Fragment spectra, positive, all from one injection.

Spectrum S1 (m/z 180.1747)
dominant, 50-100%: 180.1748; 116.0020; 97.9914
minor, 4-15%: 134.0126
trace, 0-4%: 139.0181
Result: Not annotated. RT = 3.8 min

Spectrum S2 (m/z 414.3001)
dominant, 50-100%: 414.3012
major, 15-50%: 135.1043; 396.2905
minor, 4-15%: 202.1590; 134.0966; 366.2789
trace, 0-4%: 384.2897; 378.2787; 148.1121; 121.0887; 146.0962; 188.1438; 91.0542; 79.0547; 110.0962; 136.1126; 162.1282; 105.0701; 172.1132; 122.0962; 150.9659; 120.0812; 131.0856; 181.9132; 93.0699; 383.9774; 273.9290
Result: Ion formula C26H40NO3+; adduct and structure open. Estimated probability 0.99. RT = 4.7 min.
Assigned peaks: m/z 79.0547 C6H7+; m/z 91.0542 C7H7+; m/z 134.0966 C9H12N+; m/z 135.1043 C9H13N+•; m/z 146.0962 C10H12N+; m/z 148.1121 C10H14N+; m/z 188.1438 C13H18N+; m/z 202.1590 C14H20N+; m/z 366.2789 C25H36NO+ loss of CH4O2; m/z 378.2787 C26H36NO+ loss of 2 H2O; m/z 384.2897 C25H38NO2+ loss of CH2O; m/z 396.2905 C26H38NO2+ loss of H2O; m/z 414.3012 C26H40NO3+ precursor

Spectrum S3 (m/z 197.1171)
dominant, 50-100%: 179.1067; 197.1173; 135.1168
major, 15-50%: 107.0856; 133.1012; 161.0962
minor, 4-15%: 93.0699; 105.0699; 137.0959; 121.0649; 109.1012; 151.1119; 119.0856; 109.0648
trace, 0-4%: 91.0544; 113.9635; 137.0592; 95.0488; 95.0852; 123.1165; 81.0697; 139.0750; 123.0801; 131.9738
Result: Level 2: Loliolide | C11H16O3 | [M+H]+ | CC12CC(O)CC(C)(C)C1=CC(=O)O2. Belongs to Organoheterocyclic compounds / Benzofurans. RT = 4.6 min.
Assigned peaks: m/z 81.0697 C6H9+; m/z 91.0544 C7H7+; m/z 93.0699 C7H9+; m/z 95.0488 C6H7O+; m/z 95.0852 C7H11+; m/z 105.0699 C8H9+ loss of C3H8O3; m/z 107.0856 C8H11+ loss of C3H6O3; m/z 109.0648 C7H9O+ loss of C4H8O2; m/z 109.1012 C8H13+ loss of C3H4O3; m/z 119.0856 C9H11+ loss of C2H6O3; m/z 121.0649 C8H9O+ loss of C3H8O2; m/z 123.0801 C8H11O+ loss of C3H6O2; m/z 123.1165 C9H15+ loss of C2H2O3; m/z 133.1012 C10H13+ loss of CH2O2 + H2O; m/z 135.1168 C10H15+ loss of CH2O3; m/z 137.0592 C8H9O2+ loss of C3H8O; m/z 137.0959 C9H13O+ loss of C2H4O2; m/z 151.1119 C10H15O+ loss of CH2O2; m/z 161.0962 C11H13O+ loss of 2 H2O; m/z 179.1067 C11H15O2+ loss of H2O; m/z 197.1173 C11H17O3+ precursor

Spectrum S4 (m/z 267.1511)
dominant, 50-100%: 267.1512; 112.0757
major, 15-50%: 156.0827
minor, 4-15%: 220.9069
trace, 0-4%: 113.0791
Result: Unassigned. RT = 1.1 min

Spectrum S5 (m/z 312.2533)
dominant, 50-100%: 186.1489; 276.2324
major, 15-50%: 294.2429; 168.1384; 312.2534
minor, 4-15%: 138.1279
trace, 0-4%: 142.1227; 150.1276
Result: C18H34NO3+; most likely C18H33NO3 as [M+H]+. No structure assigned. Estimated probability 0.87. RT = 5.0 min.
Assigned peaks: m/z 138.1279 C9H16N+; m/z 168.1384 C10H18NO+; m/z 186.1489 C10H20NO2+; m/z 276.2324 C18H30NO+ loss of 2 H2O; m/z 294.2429 C18H32NO2+ loss of H2O; m/z 312.2534 C18H34NO3+ precursor

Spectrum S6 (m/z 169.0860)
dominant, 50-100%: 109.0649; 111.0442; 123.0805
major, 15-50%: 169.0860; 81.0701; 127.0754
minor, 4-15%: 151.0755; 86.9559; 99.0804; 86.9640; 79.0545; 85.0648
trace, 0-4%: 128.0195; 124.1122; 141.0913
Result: C9H13O3+; most likely C9H12O3 as [M+H]+. No structure assigned. Estimated probability 0.81. RT = 3.5 min.
Assigned peaks: m/z 79.0545 C6H7+ loss of C3H6O3; m/z 81.0701 C6H9+ loss of C3H4O3; m/z 85.0648 C5H9O+ loss of C4H4O2; m/z 99.0804 C6H11O+ loss of C3H2O2; m/z 109.0649 C7H9O+ loss of C2H4O2; m/z 111.0442 C6H7O2+ loss of C3H6O; m/z 123.0805 C8H11O+ loss of CH2O2; m/z 127.0754 C7H11O2+ loss of C2H2O; m/z 151.0755 C9H11O2+ loss of H2O; m/z 169.0860 C9H13O3+ precursor
Chance of each structure for C9H12O3 [M+H]+: 3-methyl-2-(3-oxobutyl)-2H-furan-5-one, CC(=O)CCC1OC(=O)C=C1C 0.27; 3,5-dimethyl-5-(2-oxopropyl)furan-2-one, CC(=O)CC1(C)C=C(C)C(=O)O1 0.14; CC(=O)CCC1=C(C)COC1=O (in silico) 0.05; other 0.54

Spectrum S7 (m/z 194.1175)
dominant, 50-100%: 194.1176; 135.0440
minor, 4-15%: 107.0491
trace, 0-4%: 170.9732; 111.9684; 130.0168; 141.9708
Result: Ion formula C11H16NO2+; adduct and structure open. Estimated probability 0.99. RT = 4.7 min.
Assigned peaks: m/z 107.0491 C7H7O+ loss of C4H9NO; m/z 135.0440 C8H7O2+ loss of C3H9N; m/z 194.1176 C11H16NO2+ precursor

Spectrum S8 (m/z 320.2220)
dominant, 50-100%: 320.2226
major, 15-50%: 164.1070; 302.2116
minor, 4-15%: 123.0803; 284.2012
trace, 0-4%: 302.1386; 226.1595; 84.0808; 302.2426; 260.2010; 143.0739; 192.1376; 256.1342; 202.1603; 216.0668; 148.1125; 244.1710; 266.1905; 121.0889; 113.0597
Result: Ion formula C19H30NO3+; adduct and structure open. Estimated probability 1.00. RT = 4.7 min.
Assigned peaks: m/z 84.0808 C5H10N+; m/z 113.0597 C6H9O2+; m/z 123.0803 C8H11O+; m/z 148.1125 C10H14N+; m/z 164.1070 C10H14NO+; m/z 192.1376 C12H18NO+; m/z 226.1595 C16H20N+ loss of C3H10O3; m/z 260.2010 C17H26NO+ loss of C2H4O2; m/z 266.1905 C19H24N+ loss of 3 H2O; m/z 284.2012 C19H26NO+ loss of 2 H2O; m/z 302.2116 C19H28NO2+ loss of H2O; m/z 320.2226 C19H30NO3+ precursor

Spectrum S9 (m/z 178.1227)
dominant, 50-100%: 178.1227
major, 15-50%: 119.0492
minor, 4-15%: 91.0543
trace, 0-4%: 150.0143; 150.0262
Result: Ion formula C11H16NO+; adduct and structure open. Estimated probability 1.00. RT = 2.1 min.
Assigned peaks: m/z 91.0543 C7H7+ loss of C4H9NO; m/z 119.0492 C8H7O+ loss of C3H9N; m/z 178.1227 C11H16NO+ precursor
Chance of each structure for C11H16NO [M]+: trimethyl(phenacyl)azanium, C[N+](C)(C)CC(=O)c1ccccc1 0.31; other 0.69

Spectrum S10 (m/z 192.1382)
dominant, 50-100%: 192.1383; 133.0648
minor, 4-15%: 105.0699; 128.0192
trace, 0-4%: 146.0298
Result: Ion formula C12H18NO+; adduct and structure open. Estimated probability 0.91. RT = 0.7 min.
Assigned peaks: m/z 105.0699 C8H9+ loss of C4H9NO; m/z 133.0648 C9H9O+ loss of C3H9N; m/z 192.1383 C12H18NO+ precursor

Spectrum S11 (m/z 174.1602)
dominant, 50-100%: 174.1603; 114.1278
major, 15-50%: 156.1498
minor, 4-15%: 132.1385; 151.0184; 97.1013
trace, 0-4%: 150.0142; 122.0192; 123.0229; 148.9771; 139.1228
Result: C8H20N3O+; most likely C8H19N3O as [M+H]+. No structure assigned. Estimated probability 0.99. RT = 3.9 min.
Assigned peaks: m/z 97.1013 C7H13+ loss of CH7N3O; m/z 114.1278 C7H16N+ loss of CH4N2O; m/z 132.1385 C7H18NO+ loss of CH2N2; m/z 156.1498 C8H18N3+ loss of H2O; m/z 174.1603 C8H20N3O+ precursor
Chance of each structure for C8H19N3O [M+H]+: 2-(6-hydroxyheptyl)guanidine, CC(O)CCCCCN=C(N)N 0.09; 2-(3-hydroxyheptyl)guanidine, CCCCC(O)CCN=C(N)N 0.08; other 0.83

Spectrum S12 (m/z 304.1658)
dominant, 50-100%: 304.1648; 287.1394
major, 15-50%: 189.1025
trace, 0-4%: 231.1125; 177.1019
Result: Ion formula C16H22N3O3+; adduct and structure open. Estimated probability 0.97. RT = 3.6 min.
Assigned peaks: m/z 189.1025 C11H13N2O+; m/z 287.1394 C16H19N2O3+ loss of NH3; m/z 304.1648 C16H22N3O3+ precursor

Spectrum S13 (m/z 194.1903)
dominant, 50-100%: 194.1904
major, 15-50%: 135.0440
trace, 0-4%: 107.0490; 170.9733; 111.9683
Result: No confident match or formula. RT = 4.6 min

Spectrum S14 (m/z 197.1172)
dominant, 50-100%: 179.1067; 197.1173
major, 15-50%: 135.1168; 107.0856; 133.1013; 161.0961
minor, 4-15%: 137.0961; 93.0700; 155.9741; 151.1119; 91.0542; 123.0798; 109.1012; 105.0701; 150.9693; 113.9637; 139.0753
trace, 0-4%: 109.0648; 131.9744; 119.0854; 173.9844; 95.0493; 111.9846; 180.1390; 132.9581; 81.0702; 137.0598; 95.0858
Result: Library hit: Loliolide; C11H16O3; [M+H]+; CC1(C)CC(O)CC2(C)OC(=O)C=C12. RT = 5.0 min.
Assigned peaks: m/z 81.0702 C6H9+; m/z 91.0542 C7H7+; m/z 93.0700 C7H9+; m/z 95.0493 C6H7O+; m/z 95.0858 C7H11+; m/z 105.0701 C8H9+ loss of C3H8O3; m/z 107.0856 C8H11+ loss of C3H6O3; m/z 109.0648 C7H9O+ loss of C4H8O2; m/z 109.1012 C8H13+ loss of C3H4O3; m/z 119.0854 C9H11+ loss of C2H6O3; m/z 123.0798 C8H11O+ loss of C3H6O2; m/z 133.1013 C10H13+ loss of CH2O2 + H2O; m/z 135.1168 C10H15+ loss of CH2O3; m/z 137.0598 C8H9O2+ loss of C3H8O; m/z 137.0961 C9H13O+ loss of C2H4O2; m/z 151.1119 C10H15O+ loss of CH2O2; m/z 161.0961 C11H13O+ loss of 2 H2O; m/z 179.1067 C11H15O2+ loss of H2O; m/z 197.1173 C11H17O3+ precursor

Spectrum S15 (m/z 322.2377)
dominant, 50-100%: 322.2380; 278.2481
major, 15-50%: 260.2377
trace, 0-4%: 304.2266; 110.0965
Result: Ion formula C19H32NO3+; adduct and structure open. Estimated probability 1.00. RT = 4.8 min.
Assigned peaks: m/z 260.2377 C18H30N+ loss of CH2O3; m/z 278.2481 C18H32NO+ loss of CO2; m/z 322.2380 C19H32NO3+ precursor

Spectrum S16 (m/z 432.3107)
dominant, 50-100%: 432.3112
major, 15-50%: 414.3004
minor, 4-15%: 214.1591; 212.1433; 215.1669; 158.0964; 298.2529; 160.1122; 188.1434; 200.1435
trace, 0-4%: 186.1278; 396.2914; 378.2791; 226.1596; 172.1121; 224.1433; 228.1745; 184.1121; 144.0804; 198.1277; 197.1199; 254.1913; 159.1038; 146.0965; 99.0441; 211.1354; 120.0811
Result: Ion formula C26H42NO4+; adduct and structure open. Estimated probability 0.99. RT = 5.0 min.
Assigned peaks: m/z 158.0964 C11H12N+; m/z 160.1122 C11H14N+; m/z 172.1121 C12H14N+; m/z 184.1121 C13H14N+; m/z 186.1278 C13H16N+; m/z 188.1434 C13H18N+; m/z 200.1435 C14H18N+; m/z 212.1433 C15H18N+; m/z 214.1591 C15H20N+; m/z 215.1669 C15H21N+•; m/z 224.1433 C16H18N+; m/z 226.1596 C16H20N+; m/z 228.1745 C16H22N+; m/z 298.2529 C21H32N+; m/z 378.2791 C26H36NO+ loss of 3 H2O; m/z 396.2914 C26H38NO2+ loss of 2 H2O; m/z 414.3004 C26H40NO3+ loss of H2O; m/z 432.3112 C26H42NO4+ precursor

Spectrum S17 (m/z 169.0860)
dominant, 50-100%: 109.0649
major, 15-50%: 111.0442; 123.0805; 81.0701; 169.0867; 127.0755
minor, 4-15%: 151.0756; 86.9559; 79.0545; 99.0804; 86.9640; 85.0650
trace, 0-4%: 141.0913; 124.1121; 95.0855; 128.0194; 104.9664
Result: Ion formula C9H13O3+; adduct and structure open. Estimated probability 1.00. RT = 3.9 min.
Assigned peaks: m/z 79.0545 C6H7+ loss of C3H6O3; m/z 81.0701 C6H9+ loss of C3H4O3; m/z 85.0650 C5H9O+ loss of C4H4O2; m/z 99.0804 C6H11O+ loss of C3H2O2; m/z 109.0649 C7H9O+ loss of C2H4O2; m/z 111.0442 C6H7O2+ loss of C3H6O; m/z 123.0805 C8H11O+ loss of CH2O2; m/z 127.0755 C7H11O2+ loss of C2H2O; m/z 151.0756 C9H11O2+ loss of H2O; m/z 169.0867 C9H13O3+ precursor
Chance of each structure for C9H12O3 [M+H]+: 3-methyl-2-(3-oxobutyl)-2H-furan-5-one, CC(=O)CCC1OC(=O)C=C1C 0.18; Epoxyoxophorone, CC1(C)CC(=O)C2OC2(C)C1=O 0.04; 2-(3-oxobutyl)cyclopentane-1,3-dione, CC(=O)CCC1C(=O)CCC1=O 0.03; CC(=O)CCC1=C(C)COC1=O (in silico) 0.03; other 0.72

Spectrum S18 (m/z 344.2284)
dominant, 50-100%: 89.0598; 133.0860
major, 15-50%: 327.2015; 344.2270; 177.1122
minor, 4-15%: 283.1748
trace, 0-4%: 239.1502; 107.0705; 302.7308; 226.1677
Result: heptaethylene glycol, OCCOCCOCCOCCOCCOCCOCCO; C14H30O8, [M+NH4]+. No standard was run. Class: Organooxygen compounds. Estimated probability 0.96. RT = 3.3 min.
Assigned peaks: m/z 89.0598 C4H9O2+ from *CCOCCO; m/z 133.0860 C6H13O3+ from *CCOCCOCCO; m/z 177.1122 C8H17O4+ from *CCOCCOCCOCCO; m/z 283.1748 C12H27O7+ from *OCCOCCOCCOCCOCCOCCO; m/z 327.2015 C14H31O8+ loss of NH3; m/z 344.2270 C14H34NO8+ precursor
Chance of each structure for C14H30O8 [M+NH4]+: heptaethylene glycol, OCCOCCOCCOCCOCCOCCOCCO 0.96; other 0.04

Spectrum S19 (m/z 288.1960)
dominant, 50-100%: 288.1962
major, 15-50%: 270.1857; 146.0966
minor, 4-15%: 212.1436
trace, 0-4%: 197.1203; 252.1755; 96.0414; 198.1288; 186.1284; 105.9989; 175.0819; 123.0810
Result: Ion formula C18H26NO2+; adduct and structure open. Estimated probability 1.00. RT = 3.6 min.
Assigned peaks: m/z 146.0966 C10H12N+; m/z 212.1436 C15H18N+ loss of C3H8O2; m/z 252.1755 C18H22N+ loss of 2 H2O; m/z 270.1857 C18H24NO+ loss of H2O; m/z 288.1962 C18H26NO2+ precursor

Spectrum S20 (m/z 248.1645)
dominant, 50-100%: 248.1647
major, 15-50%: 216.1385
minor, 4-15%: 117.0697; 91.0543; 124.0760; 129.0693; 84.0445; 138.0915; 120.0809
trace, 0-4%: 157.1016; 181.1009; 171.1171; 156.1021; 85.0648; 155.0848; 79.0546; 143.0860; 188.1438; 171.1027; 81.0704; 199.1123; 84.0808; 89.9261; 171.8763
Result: C15H22NO2+; most likely C15H21NO2 as [M+H]+. No structure assigned. Estimated probability 0.94. RT = 4.8 min.
Assigned peaks: m/z 79.0546 C6H7+; m/z 81.0704 C6H9+; m/z 84.0445 C4H6NO+; m/z 84.0808 C5H10N+; m/z 85.0648 C5H9O+; m/z 91.0543 C7H7+; m/z 117.0697 C9H9+; m/z 120.0809 C8H10N+; m/z 124.0760 C7H10NO+; m/z 129.0693 C10H9+; m/z 138.0915 C8H12NO+; m/z 143.0860 C11H11+; m/z 155.0848 C12H11+ loss of C3H11NO2; m/z 156.1021 C8H14NO2+ loss of C7H8; m/z 157.1016 C12H13+ loss of C3H9NO2; m/z 171.1171 C13H15+ loss of C2H7NO2; m/z 181.1009 C14H13+ loss of CH9NO2; m/z 188.1438 C13H18N+ loss of C2H4O2; m/z 199.1123 C14H15O+ loss of CH7NO; m/z 216.1385 C14H18NO+ loss of CH4O; m/z 248.1647 C15H22NO2+ precursor
Chance of each structure for C15H21NO2 [M+H]+: COC(=O)CCC1CCC(Cc2ccccc2)N1 (in silico) 0.20; other 0.80

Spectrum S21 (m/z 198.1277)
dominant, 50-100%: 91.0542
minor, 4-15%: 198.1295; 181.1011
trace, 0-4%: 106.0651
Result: Ion formula C14H16N+; adduct and structure open. Class: Benzene and substituted derivatives. Estimated probability 1.00. RT = 4.6 min.
Assigned peaks: m/z 91.0542 C7H7+; m/z 181.1011 C14H13+ loss of NH3; m/z 198.1295 C14H16N+ precursor

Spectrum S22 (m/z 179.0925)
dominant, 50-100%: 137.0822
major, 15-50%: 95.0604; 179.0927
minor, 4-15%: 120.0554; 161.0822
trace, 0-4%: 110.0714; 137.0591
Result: Ion formula C8H11N4O+; adduct and structure open. Estimated probability 1.00. RT = 0.5 min.
Assigned peaks: m/z 95.0604 C5H7N2+ loss of C3H4N2O; m/z 120.0554 C6H6N3+ loss of C2H5NO; m/z 137.0822 C6H9N4+ loss of C2H2O; m/z 161.0822 C8H9N4+ loss of H2O; m/z 179.0927 C8H11N4O+ precursor

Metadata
Source given for the study: environmental samples
MS platform: Q Exactive
Setting: oxycline
Material: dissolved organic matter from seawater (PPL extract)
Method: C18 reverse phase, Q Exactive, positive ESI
Extract: solid phase extraction (PPL), methanol
Data set: Lab ETNP 2017 and 2018
